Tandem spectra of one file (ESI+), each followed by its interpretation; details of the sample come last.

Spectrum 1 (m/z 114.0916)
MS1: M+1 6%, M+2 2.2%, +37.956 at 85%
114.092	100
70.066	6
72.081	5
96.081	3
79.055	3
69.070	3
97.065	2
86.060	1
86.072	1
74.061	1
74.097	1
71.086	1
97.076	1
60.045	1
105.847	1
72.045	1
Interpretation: The ion is C6H12NO+. Confidence 1.00. Retention 12.0 min. Collision energy 35.
Assigned peaks: m/z 114.092 C6H12NO+ precursor; m/z 97.065 C6H9O+ loss of NH3; m/z 96.081 C6H10N+ loss of H2O; m/z 86.060 C4H8NO+ loss of C2H4; m/z 79.055 C6H7+ loss of H2O + NH3; m/z 74.061 C3H8NO+ loss of C3H4; m/z 72.081 C4H10N+ loss of C2H2O; m/z 72.045 C3H6NO+ loss of C3H6; m/z 71.086 C5H11+ loss of HNCO; m/z 70.066 C4H8N+ loss of C2H4O; m/z 69.070 C5H9+ loss of CH3NO; m/z 60.045 C2H6NO+ loss of C4H6

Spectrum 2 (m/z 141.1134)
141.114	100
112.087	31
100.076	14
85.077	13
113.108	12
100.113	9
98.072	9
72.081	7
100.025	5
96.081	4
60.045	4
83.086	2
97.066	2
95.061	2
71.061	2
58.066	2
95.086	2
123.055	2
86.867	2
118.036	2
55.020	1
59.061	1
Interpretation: Ion C6H13N4+, likely [M+H]+ of C6H12N4; structure open. Confidence 0.94. Retention 12.0 min. Collision energy 35.
Candidates for C6H12N4 [M+H]+, with the chance of each: 0.30 Methenamine, C1N2CN3CN1CN(C2)C3; 0.16 1,3,5,7-tetrazatricyclo[5.1.1.13,5]decane, C1N2CN1CN1CN(C1)C2; 0.04 1,2,3,4,5,6,7,8-octahydropyrazino[2,3-b]pyrazine, C1CNC2=C(N1)NCCN2; 0.50 something else
Assigned peaks: m/z 141.114 C6H13N4+ precursor; m/z 112.087 C5H10N3+ loss of CH3N; m/z 98.072 C4H8N3+ loss of C2H5N; m/z 95.061 C5H7N2+ loss of CH6N2; m/z 85.077 C4H9N2+ loss of C2H4N2; m/z 72.081 C4H10N+ loss of C2H3N3; m/z 71.061 C3H7N2+ loss of C3H6N2; m/z 58.066 C3H8N+ loss of C3H5N3

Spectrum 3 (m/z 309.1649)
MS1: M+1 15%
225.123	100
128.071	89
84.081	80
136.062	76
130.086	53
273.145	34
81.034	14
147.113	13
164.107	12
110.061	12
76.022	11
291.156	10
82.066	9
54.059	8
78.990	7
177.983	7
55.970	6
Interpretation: [M+H]+ of C12H24N2O7. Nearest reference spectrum fructosyl-lysine, NC(CCCCNCC(=O)C(O)C(O)C(O)CO)C(=O)O; the fit is partial, so an isomer is as likely. Retention 12.0 min. Collision energy 35.
Assigned peaks: m/z 291.156 C12H23N2O6+ loss of H2O; m/z 273.145 C12H21N2O5+ loss of 2 H2O; m/z 225.123 C11H17N2O3+ loss of CH8O4; m/z 164.107 C10H14NO+ loss of C2H11NO6; m/z 147.113 C6H15N2O2+ loss of C6H10O5; m/z 130.086 C6H12NO2+ loss of C6H13NO5; m/z 128.071 C6H10NO2+ loss of C6H15NO5; m/z 110.061 C6H8NO+ loss of C6H17NO6; m/z 84.081 C5H10N+; m/z 82.066 C5H8N+; m/z 81.034 C5H5O+

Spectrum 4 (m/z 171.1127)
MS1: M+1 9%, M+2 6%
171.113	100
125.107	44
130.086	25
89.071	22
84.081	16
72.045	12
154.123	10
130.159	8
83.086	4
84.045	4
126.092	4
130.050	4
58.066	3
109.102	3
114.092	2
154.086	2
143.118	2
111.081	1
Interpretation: The ion is C8H15N2O2+. Confidence 0.99. Retention 12.1 min. Collision energy 35.
Assigned peaks: m/z 171.113 C8H15N2O2+ precursor; m/z 154.086 C8H12NO2+ loss of NH3; m/z 143.118 C7H15N2O+ loss of CO; m/z 130.086 C6H12NO2+ loss of C2H3N; m/z 126.092 C7H12NO+ loss of CH3NO; m/z 125.107 C7H13N2+ loss of CH2O2; m/z 114.092 C6H12NO+ loss of C2H3NO; m/z 89.071 C3H9N2O+ loss of C5H6O; m/z 84.081 C5H10N+ loss of C3H5NO2; m/z 84.045 C4H6NO+ loss of C4H9NO; m/z 83.086 C6H11+ loss of C2H4N2O2; m/z 72.045 C3H6NO+ loss of C5H9NO; m/z 58.066 C3H8N+ loss of C5H7NO2

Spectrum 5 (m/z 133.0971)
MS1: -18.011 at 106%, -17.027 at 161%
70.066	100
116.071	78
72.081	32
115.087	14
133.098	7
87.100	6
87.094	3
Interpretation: Ion C5H13N2O2+, likely [M+H]+ of C5H12N2O2; structure open. Class: Carboxylic acids and derivatives. Confidence 0.97. Retention 12.2 min. Collision energy 35.
Candidates for C5H12N2O2 [M+H]+, with the chance of each: 0.41 Ornithine, NCCCC(N)C(=O)O; 0.59 something else
Assigned peaks: m/z 133.098 C5H13N2O2+ precursor; m/z 116.071 C5H10NO2+ loss of NH3; m/z 115.087 C5H11N2O+ loss of H2O; m/z 72.081 C4H10N+ loss of CH3NO2; m/z 70.066 C4H8N+ loss of CH5NO2

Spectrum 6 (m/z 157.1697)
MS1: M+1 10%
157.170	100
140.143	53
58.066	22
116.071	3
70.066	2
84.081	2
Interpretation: Ion C9H21N2+, likely [M+H]+ of C9H20N2; structure open. Confidence 0.87. Retention 12.2 min. Collision energy 35.
Assigned peaks: m/z 157.170 C9H21N2+ precursor; m/z 140.143 C9H18N+ loss of NH3; m/z 58.066 C3H8N+ loss of C6H13N

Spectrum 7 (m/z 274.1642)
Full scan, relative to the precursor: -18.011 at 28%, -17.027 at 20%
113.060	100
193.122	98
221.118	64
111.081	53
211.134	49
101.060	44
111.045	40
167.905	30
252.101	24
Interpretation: Ion C13H24NO5+, likely [M+NH4]+ of C13H20O5; structure open. Confidence 0.93. Retention 12.2 min. Collision energy 35.
Assigned peaks: m/z 221.118 C13H17O3+ loss of 2 H2O + NH3; m/z 211.134 C12H19O3+ loss of CH5NO2; m/z 193.122 C12H17O2+ loss of CH7NO3; m/z 113.060 C6H9O2+ loss of C7H15NO3; m/z 111.081 C7H11O+ loss of C6H13NO4; m/z 111.045 C6H7O2+ loss of C7H17NO3; m/z 101.060 C5H9O2+ loss of C8H15NO3

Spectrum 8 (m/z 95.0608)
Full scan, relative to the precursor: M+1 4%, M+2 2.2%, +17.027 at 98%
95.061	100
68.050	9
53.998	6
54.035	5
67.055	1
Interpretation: The ion is C5H7N2+. Confidence 1.00. Retention 12.3 min. Collision energy 35.
Assigned peaks: m/z 95.061 C5H7N2+ precursor; m/z 68.050 C4H6N+ loss of HCN; m/z 54.035 C3H4N+ loss of C2H3N

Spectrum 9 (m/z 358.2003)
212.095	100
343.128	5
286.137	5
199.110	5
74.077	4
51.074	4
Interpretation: No annotation. Retention 12.3 min. Collision energy 35.

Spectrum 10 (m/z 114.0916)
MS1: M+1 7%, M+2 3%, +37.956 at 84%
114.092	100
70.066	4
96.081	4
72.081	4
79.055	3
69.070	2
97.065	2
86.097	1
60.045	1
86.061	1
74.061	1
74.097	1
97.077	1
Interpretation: The ion is C6H12NO+. Confidence 0.99. Retention 12.4 min. Collision energy 35.
Assigned peaks: m/z 114.092 C6H12NO+ precursor; m/z 97.065 C6H9O+ loss of NH3; m/z 96.081 C6H10N+ loss of H2O; m/z 86.097 C5H12N+ loss of CO; m/z 86.061 C4H8NO+ loss of C2H4; m/z 79.055 C6H7+ loss of H2O + NH3; m/z 74.061 C3H8NO+ loss of C3H4; m/z 72.081 C4H10N+ loss of C2H2O; m/z 70.066 C4H8N+ loss of C2H4O; m/z 69.070 C5H9+ loss of CH3NO; m/z 60.045 C2H6NO+ loss of C4H6

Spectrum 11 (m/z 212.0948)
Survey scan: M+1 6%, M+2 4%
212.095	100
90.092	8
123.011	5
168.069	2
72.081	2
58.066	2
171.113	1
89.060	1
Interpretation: The ion is C7H18NO4S+. Class: Organic sulfonic acids and derivatives. Confidence 1.00. Retention 12.5 min. Collision energy 35.
Candidates for C7H17NO4S [M+H]+, with the chance of each: 0.30 C[N+](C)(CCO)CCCS(=O)(=O)[O-]; 0.70 something else
Assigned peaks: m/z 212.095 C7H18NO4S+ precursor; m/z 168.069 C5H14NO3S+ loss of C2H4O; m/z 123.011 C3H7O3S+ loss of C4H11NO; m/z 90.092 C4H12NO+ loss of C3H6O3S; m/z 89.060 C4H9O2+ loss of C3H9NO2S; m/z 72.081 C4H10N+ loss of C3H8O4S; m/z 58.066 C3H8N+ loss of C4H10O4S

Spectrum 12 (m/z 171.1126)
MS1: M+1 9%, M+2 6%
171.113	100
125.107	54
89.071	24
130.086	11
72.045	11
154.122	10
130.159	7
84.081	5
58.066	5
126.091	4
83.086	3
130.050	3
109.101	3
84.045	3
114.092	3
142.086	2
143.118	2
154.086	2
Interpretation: The ion is C8H15N2O2+. Confidence 0.99. Retention 12.5 min. Collision energy 35.
Candidates for C8H14N2O2 [M+H]+, with the chance of each: 0.10 2-methyl-5-propan-2-yl-2,5-dihydropyrazine-3,6-diol, CC1N=C(O)C(C(C)C)N=C1O; 0.05 1,5-diazecane-2,6-dione, O=C1CCCCNC(=O)CCN1; 0.85 something else
Assigned peaks: m/z 171.113 C8H15N2O2+ precursor; m/z 142.086 C7H12NO2+ loss of CH3N; m/z 130.086 C6H12NO2+ loss of C2H3N; m/z 126.091 C7H12NO+ loss of CH3NO; m/z 125.107 C7H13N2+ loss of CH2O2; m/z 114.092 C6H12NO+ loss of C2H3NO; m/z 89.071 C3H9N2O+ loss of C5H6O; m/z 84.081 C5H10N+ loss of C3H5NO2; m/z 84.045 C4H6NO+ loss of C4H9NO; m/z 83.086 C6H11+ loss of C2H4N2O2; m/z 72.045 C3H6NO+ loss of C5H9NO; m/z 58.066 C3H8N+ loss of C5H7NO2

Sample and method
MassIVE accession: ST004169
